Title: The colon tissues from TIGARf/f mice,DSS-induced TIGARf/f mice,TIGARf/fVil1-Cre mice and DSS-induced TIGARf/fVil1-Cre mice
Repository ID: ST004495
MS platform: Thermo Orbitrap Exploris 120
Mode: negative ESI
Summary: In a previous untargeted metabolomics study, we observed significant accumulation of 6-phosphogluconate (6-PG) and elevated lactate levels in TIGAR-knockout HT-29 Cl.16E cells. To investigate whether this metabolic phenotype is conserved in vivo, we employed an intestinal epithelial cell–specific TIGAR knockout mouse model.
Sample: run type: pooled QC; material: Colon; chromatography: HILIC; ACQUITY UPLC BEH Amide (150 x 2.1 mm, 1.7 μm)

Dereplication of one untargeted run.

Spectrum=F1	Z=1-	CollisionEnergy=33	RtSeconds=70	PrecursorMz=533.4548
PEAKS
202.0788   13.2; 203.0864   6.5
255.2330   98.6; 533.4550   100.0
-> The ion is C32H62NaO4-. Another ion of the same compound would help confirm this.
Assigned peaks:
  533.4550: precursor
  255.2330: C16H31O2-

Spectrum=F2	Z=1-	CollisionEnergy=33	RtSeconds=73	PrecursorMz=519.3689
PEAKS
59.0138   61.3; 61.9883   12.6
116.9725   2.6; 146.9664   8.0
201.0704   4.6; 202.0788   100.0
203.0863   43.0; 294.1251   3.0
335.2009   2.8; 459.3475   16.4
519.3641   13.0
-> Ion formula probably C31H51O6-.
Assigned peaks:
  519.3641: precursor
  459.3475: C29H47O4- loss of C2H4O2
  59.0138: C2H3O2-

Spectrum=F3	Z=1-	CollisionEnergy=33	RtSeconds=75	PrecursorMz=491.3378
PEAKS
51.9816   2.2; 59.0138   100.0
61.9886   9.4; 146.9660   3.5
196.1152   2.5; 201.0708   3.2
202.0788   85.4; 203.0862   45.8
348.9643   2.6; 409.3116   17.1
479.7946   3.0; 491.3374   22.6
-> Ion C29H47O6-; neutral C29H48O6, RDBE 6; structure open.
Assigned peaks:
  491.3374: precursor
  409.3116: C28H41O2- loss of CH6O4
  59.0138: C2H3O2-

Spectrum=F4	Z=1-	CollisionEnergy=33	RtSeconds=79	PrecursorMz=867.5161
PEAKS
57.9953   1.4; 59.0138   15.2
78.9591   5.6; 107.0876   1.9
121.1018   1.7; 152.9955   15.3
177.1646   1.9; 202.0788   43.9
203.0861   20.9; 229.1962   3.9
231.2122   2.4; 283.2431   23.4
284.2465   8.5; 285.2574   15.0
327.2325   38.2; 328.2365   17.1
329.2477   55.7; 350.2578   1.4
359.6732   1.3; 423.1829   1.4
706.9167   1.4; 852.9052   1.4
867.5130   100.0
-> Head-group and chain ions give phosphatidylglycerol (or its isomer BMP): PG 22:5_22:6, C50H77O10P, [M-H]-. Double-bond positions are not determined.
Assigned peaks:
  867.5130: precursor
  329.2477: C22H33O2-
  327.2325: C22H31O2-
  283.2431: C21H31-
  231.2122: C17H27-
  229.1962: C17H25-
  152.9955: C3H6O5P-
  78.9591: O3P-
  59.0138: C2H3O2-

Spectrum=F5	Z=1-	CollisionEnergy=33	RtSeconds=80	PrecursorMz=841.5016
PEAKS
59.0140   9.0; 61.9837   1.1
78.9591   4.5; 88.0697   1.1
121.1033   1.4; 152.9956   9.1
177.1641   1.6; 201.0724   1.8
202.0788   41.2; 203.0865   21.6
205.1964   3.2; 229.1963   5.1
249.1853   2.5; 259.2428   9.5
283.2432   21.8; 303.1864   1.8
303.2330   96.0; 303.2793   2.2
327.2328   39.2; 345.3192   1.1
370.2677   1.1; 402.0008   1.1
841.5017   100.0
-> phosphatidylglycerol (or its isomer BMP); PG 20:4_22:6; C48H75O10P; [M-H]-. Chain lengths come from the fragments; sn-positions and double-bond positions are open.
Assigned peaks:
  841.5017: precursor
  327.2328: C22H31O2-
  303.2330: C20H31O2-
  283.2432: C21H31-
  259.2428: C19H31-
  229.1963: C17H25-
  152.9956: C3H6O5P-
  78.9591: O3P-
  59.0140: C2H3O2-

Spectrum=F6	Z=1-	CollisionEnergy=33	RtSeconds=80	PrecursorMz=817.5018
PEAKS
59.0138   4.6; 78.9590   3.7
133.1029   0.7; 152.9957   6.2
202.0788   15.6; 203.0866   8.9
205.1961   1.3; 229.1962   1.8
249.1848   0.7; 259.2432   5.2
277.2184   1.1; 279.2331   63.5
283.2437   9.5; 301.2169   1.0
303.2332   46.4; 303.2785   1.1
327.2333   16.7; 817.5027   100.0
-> Lipid: PG 40:8 (C46H75O10P, [M-H]-).
Assigned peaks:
  817.5027: precursor
  327.2333: C22H31O2-
  303.2332: C20H31O2-
  283.2437: C21H31-
  279.2331: C18H31O2-
  259.2432: C19H31-
  152.9957: C3H6O5P-
  78.9590: O3P-
  59.0138: C2H3O2-

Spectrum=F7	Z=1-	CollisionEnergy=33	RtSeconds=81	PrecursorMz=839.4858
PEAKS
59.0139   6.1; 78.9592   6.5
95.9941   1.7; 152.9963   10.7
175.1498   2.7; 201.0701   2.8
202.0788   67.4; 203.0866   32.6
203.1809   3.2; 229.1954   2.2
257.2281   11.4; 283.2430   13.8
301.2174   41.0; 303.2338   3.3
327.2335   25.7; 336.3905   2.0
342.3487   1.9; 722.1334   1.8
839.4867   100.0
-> Ion formula probably C46H73NaO10P-.
Assigned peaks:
  839.4867: precursor
  327.2335: C22H31O2-
  303.2338: C20H31O2-
  301.2174: C20H29O2-
  283.2430: C21H31-
  257.2281: C19H29-
  203.1809: C15H23-
  78.9592: O3P-
  59.0139: C2H3O2-

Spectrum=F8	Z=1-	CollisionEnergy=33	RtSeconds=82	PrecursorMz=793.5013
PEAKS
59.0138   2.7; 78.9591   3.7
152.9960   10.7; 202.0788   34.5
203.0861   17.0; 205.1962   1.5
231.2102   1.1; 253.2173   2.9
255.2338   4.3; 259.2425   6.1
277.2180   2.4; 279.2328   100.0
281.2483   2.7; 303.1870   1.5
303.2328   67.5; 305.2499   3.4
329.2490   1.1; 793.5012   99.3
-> PG 18:2_20:4, C44H75O10P, [M-H]-; phosphatidylglycerol (or its isomer BMP) by its class-specific fragments. Chain lengths come from the fragments; sn-positions and double-bond positions are open.
Assigned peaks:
  793.5012: precursor
  303.2328: C20H31O2-
  279.2328: C18H31O2-
  259.2425: C19H31-
  255.2338: C16H31O2-
  152.9960: C3H6O5P-

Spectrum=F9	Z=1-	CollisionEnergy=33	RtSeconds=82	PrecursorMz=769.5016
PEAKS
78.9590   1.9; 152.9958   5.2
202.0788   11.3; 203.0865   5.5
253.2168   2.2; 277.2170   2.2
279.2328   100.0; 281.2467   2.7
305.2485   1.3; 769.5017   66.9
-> Head-group and chain ions give phosphatidylglycerol (or its isomer BMP): PG 18:2_18:2, C42H75O10P, [M-H]-.
Assigned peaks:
  769.5017: precursor
  279.2328: C18H31O2-
  152.9958: C3H6O5P-

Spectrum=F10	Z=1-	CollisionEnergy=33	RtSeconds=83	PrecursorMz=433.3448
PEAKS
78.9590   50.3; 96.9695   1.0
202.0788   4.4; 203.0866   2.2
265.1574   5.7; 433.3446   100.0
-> Likely formula C24H51O4P ([M-H]-, ion C24H50O4P-). Class: Organic phosphoric acids and derivatives.
Assigned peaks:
  433.3446: precursor
  265.1574: C12H26O4P-
  78.9590: O3P-
Candidates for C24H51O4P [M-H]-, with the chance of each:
  didodecyl hydrogen phosphate, CCCCCCCCCCCCOP(=O)(O)OCCCCCCCCCCCC (0.44)
  bis(2-butyloctyl) hydrogen phosphate, CCCCCCC(CCCC)COP(=O)(O)OCC(CCCC)CCCCCC (0.10)
  bis(10-methylundecyl) hydrogen phosphate, CC(C)CCCCCCCCCOP(=O)(O)OCCCCCCCCCC(C)C (0.08)
  Tris(2-ethylhexyl)phosphate, CCCCC(CC)COP(=O)(OCC(CC)CCCC)OCC(CC)CCCC (0.04)
  other (0.34)

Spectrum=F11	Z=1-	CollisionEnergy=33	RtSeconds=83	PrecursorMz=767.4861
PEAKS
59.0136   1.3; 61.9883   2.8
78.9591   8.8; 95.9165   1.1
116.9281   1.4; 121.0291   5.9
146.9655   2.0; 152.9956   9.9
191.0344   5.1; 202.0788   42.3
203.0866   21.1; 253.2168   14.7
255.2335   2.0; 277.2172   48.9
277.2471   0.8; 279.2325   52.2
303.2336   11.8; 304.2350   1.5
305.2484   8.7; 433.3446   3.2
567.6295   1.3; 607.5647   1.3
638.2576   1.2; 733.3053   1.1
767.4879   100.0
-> phosphatidylglycerol (or its isomer BMP); PG 18:2_18:3; C42H73O10P; [M-H]-.
Assigned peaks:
  767.4879: precursor
  433.3446: C24H50O4P-
  305.2484: C20H33O2-
  303.2336: C20H31O2-
  279.2325: C18H31O2-
  277.2172: C18H29O2-
  253.2168: C16H29O2-
  191.0344: C10H7O4-
  152.9956: C3H6O5P-
  121.0291: C7H5O2-
  78.9591: O3P-

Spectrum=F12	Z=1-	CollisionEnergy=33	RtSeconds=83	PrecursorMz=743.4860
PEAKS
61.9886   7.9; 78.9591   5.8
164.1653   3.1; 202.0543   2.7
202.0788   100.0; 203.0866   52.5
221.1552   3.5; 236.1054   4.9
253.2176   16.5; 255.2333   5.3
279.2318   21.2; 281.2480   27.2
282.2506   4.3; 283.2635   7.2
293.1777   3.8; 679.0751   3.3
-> Ion formula probably C40H72O10P-.
Assigned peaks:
  283.2635: C18H35O2-
  281.2480: C18H33O2-
  255.2333: C16H31O2-
  253.2176: C16H29O2-
  78.9591: O3P-
